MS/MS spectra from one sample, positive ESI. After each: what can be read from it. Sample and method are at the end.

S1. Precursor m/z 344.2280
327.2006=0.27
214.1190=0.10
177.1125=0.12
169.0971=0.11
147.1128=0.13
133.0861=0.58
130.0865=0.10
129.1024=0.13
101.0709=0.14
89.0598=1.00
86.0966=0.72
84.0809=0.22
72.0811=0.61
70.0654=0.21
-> The ion is C14H34NO8+. Likely class: Organooxygen compounds. Retention 2.2 min.
Annotated peaks: 89.0598 C4H9O2+; 133.0861 C6H13O3+; 177.1125 C8H17O4+; 327.2006 C14H31O8+ (loss of NH3)

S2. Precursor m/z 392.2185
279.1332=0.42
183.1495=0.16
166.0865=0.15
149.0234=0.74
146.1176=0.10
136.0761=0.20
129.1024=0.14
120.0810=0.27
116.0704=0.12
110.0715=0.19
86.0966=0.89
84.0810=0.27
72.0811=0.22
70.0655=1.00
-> Likely formula C20H29N3O5 ([M+H]+, ion C20H30N3O5+). Retention 2.4 min.
Annotated peaks: 70.0655 C4H8N+; 72.0811 C4H10N+; 84.0810 C5H10N+; 86.0966 C5H12N+; 110.0715 C5H8N3+; 116.0704 C5H10NO2+; 120.0810 C8H10N+; 129.1024 C6H13N2O+; 136.0761 C8H10NO+; 146.1176 C7H16NO2+; 149.0234 C8H5O3+; 166.0865 C9H12NO2+; 183.1495 C10H19N2O+; 279.1332 C14H19N2O4+
Structure candidates for C20H29N3O5 [M+H]+, most likely first: Leu-Pro-Tyr, CC(C)CC(N)C(=O)N1CCCC1C(=O)NC(Cc1ccc(O)cc1)C(=O)O: 6%; Ile-Pro-Tyr, CCC(C)C(N)C(=O)N1CCCC1C(=O)NC(Cc1ccc(O)cc1)C(=O)O: 3%; Leu-Tyr-Pro, CC(C)CC(N)C(=O)NC(Cc1ccc(O)cc1)C(=O)N1CCCC1C(=O)O: 3%; other: 88%

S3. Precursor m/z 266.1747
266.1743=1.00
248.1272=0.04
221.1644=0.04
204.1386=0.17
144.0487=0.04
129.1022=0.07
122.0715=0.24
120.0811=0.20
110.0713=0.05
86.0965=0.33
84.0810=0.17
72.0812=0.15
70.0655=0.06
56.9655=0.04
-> The ion is C15H24NO3+. Likely class: Carboxylic acids and derivatives. Retention 2.3 min.
Annotated peaks: 70.0655 C4H8N+; 72.0812 C4H10N+; 84.0810 C5H10N+; 86.0965 C5H12N+; 120.0811 C8H10N+; 204.1386 C13H18NO+ (loss of C2H6O2); 266.1743 C15H24NO3+ (precursor)
Structure candidates for C15H23NO3 [M+H]+, most likely first: oxprenolol, C=CCOc1ccccc1OCC(O)CNC(C)C: 21%; other: 79%

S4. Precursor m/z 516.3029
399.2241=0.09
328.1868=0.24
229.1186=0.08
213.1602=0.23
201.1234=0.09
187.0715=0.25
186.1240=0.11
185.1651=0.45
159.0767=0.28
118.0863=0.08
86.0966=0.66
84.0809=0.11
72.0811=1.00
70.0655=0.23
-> Likely formula C23H41N5O8 ([M+H]+, ion C23H42N5O8+). Retention 2.6 min.
Annotated peaks: 70.0655 C4H8N+; 72.0811 C4H10N+; 84.0809 C5H10N+; 86.0966 C5H12N+; 118.0863 C5H12NO2+; 159.0767 C6H11N2O3+; 185.1651 C10H21N2O+; 186.1240 C8H16N3O2+; 187.0715 C7H11N2O4+; 201.1234 C9H17N2O3+; 213.1602 C11H21N2O2+; 229.1186 C10H17N2O4+; 328.1868 C15H26N3O5+; 399.2241 C18H31N4O6+

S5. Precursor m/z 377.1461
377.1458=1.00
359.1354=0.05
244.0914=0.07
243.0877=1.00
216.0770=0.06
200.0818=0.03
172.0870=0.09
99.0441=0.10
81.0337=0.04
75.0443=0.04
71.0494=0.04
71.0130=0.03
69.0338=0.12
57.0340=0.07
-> Riboflavin, C17H20N4O6, [M+H]+, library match (level 2). SMILES OC(Cn1c2nc(=O)[nH]c(=O)c-2nc2cc(C)c(C)cc21)C(O)C(O)CO. (Pteridines and derivatives). Retention 2.5 min.
Annotated peaks: 57.0340 C3H5O+; 69.0338 C4H5O+; 71.0130 C3H3O2+; 71.0494 C4H7O+; 75.0443 C3H7O2+; 81.0337 C5H5O+; 99.0441 C5H7O2+; 172.0870 C10H10N3+; 200.0818 C11H10N3O+; 216.0770 C11H10N3O2+; 243.0877 C12H11N4O2+ (piece *n1c2nc(=O)[nH]c(=O)c-2nc2cc(C)c(C)cc21); 359.1354 C17H19N4O5+ (loss of H2O); 377.1458 C17H21N4O6+ (precursor)

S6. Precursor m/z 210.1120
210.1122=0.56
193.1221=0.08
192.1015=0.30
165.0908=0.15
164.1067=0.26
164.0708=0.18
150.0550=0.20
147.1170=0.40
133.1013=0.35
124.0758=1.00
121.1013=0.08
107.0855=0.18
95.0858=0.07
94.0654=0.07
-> Likely formula C11H15NO3 ([M+H]+, ion C11H16NO3+). Retention 2.6 min.
Annotated peaks: 94.0654 C6H8N+; 95.0858 C7H11+; 107.0855 C8H11+; 121.1013 C9H13+ (loss of C2H3NO3); 124.0758 C7H10NO+ (loss of C4H6O2); 133.1013 C10H13+ (loss of CH3NO3); 150.0550 C8H8NO2+ (loss of C3H8O); 164.0708 C9H10NO2+ (loss of C2H6O); 164.1067 C10H14NO+ (loss of CH2O2); 165.0908 C10H13O2+ (loss of CH3NO); 192.1015 C11H14NO2+ (loss of H2O); 210.1122 C11H16NO3+ (precursor)

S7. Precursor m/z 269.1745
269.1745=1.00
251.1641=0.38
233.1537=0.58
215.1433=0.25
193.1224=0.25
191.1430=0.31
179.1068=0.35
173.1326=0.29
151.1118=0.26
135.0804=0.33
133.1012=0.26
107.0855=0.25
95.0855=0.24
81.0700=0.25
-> Likely formula C15H24O4 ([M+H]+, ion C15H25O4+). Retention 2.3 min.
Annotated peaks: 81.0700 C6H9+; 95.0855 C7H11+; 107.0855 C8H11+; 133.1012 C10H13+; 135.0804 C9H11O+; 151.1118 C10H15O+; 173.1326 C13H17+ (loss of C2H8O4); 179.1068 C11H15O2+ (loss of C4H10O2); 191.1430 C13H19O+ (loss of C2H6O3); 193.1224 C12H17O2+ (loss of C3H8O2); 215.1433 C15H19O+ (loss of 3 H2O); 233.1537 C15H21O2+ (loss of 2 H2O); 251.1641 C15H23O3+ (loss of H2O); 269.1745 C15H25O4+ (precursor)
Structure candidates for C15H24O4 [M+H]+, most likely first: Deoxydihydro-artemisinin, CC1CCC2C(C)C(O)OC3OC4(C)CCC1C32O4: 10%; CC1CCC2C(C)COC3OC4(C)CCC1C32OO4: 3%; other: 87%

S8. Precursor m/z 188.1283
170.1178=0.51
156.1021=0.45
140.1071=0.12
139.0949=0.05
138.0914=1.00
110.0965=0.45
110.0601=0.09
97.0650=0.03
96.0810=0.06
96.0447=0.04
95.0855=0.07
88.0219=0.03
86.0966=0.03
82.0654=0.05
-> Likely formula C9H17NO3 ([M+H]+, ion C9H18NO3+). Retention 2.2 min.
Annotated peaks: 82.0654 C5H8N+; 95.0855 C7H11+ (loss of C2H7NO3); 96.0447 C5H6NO+ (loss of C4H12O2); 96.0810 C6H10N+ (loss of C3H8O3); 110.0601 C6H8NO+ (loss of C3H10O2); 110.0965 C7H12N+ (loss of C2H6O3); 138.0914 C8H12NO+ (loss of CH6O2); 140.1071 C8H14NO+ (loss of CH4O2); 156.1021 C8H14NO2+ (loss of CH4O); 170.1178 C9H16NO2+ (loss of H2O)
